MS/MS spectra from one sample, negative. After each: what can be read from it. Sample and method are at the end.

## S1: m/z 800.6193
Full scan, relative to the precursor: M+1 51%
strong (>30%): 253.217 [C16H29O2-] 367.358 [C24H47O2-]
medium (5-30%): 78.958 800.618 [precursor]
weak (<5%): 140.011 196.037 253.187 281.248 301.774 301.814 564.403 [C29H59NO7P-]
ID: Lipid: PE 16:1_24:0 (C45H88NO8P, [M-H]-). Eluted at 491 s. CE 40.

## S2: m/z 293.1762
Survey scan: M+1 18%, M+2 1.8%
strong (>30%): 193.159 [C13H21O-] 220.147 [C14H20O2-•] 221.154 [C14H21O2- (loss of C3H4O2)] 236.105 [C13H16O4-•] 293.178 [precursor]
medium (5-30%): 96.959 136.089 [C9H12O-•] 177.092 [C11H13O2-] 192.115 [C12H16O2-•] 249.185 [C16H25O2- (loss of CO2)]
weak (<5%): 71.013 79.956 172.912 205.123 [C13H17O2- (loss of C4H8O2)] 221.179 236.130
ID: Precursor ion composition C17H25O4-; no structure assigned. Eluted at 495 s. CE 40.

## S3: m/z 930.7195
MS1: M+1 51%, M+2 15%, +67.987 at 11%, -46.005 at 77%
strong (>30%): 255.232 [C16H31O2-] 393.374 [C26H49O2-] 856.680 [C49H95NO8P- (loss of C3H6O2)]
medium (5-30%): 78.958 [O3P-] 96.959 115.918 116.157 155.917 194.145 265.148 301.794 365.343 [C24H45O2-] 437.210 [C23H34O6P-] 523.411 580.747 583.435 [C30H64O8P-] 723.986
ID: phosphatidylcholine; PC 16:0_26:1; C50H98NO8P; [M+CH3COO]-. Eluted at 500 s. CE 40.

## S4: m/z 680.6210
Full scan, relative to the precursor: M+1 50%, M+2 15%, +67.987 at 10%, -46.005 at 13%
strong (>30%): 301.798 634.615 [C41H80NO3- (loss of CH2O2)]
medium (5-30%): 59.013 98.008 212.203 378.375 [C25H48NO-]
ID: Composition C42H82NO5-; not identified further. Eluted at 501 s. CE 40.

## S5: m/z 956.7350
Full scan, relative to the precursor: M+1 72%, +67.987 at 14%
strong (>30%): 281.249 [C18H33O2-] 393.374 [C26H49O2-] 882.696 [C51H97NO8P- (loss of C3H6O2)]
medium (5-30%): 78.958 [O3P-] 255.232 [C16H31O2-] 301.804 391.360 419.391
weak (<5%): 70.076 100.098 468.883 501.348
ID: Level 3: PC 18:1_26:1 | C52H100NO8P | [M+CH3COO]-. Double-bond positions are not determined. Eluted at 503 s. CE 40.

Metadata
Organism or sample type: Homo sapiens
Mass spectrometer: Thermo Q Exactive HF hybrid Orbitrap
Strain: A549
Treatment: mock infection (DMEM only)
Time: 4 days
Material: A549 cells
Dataset: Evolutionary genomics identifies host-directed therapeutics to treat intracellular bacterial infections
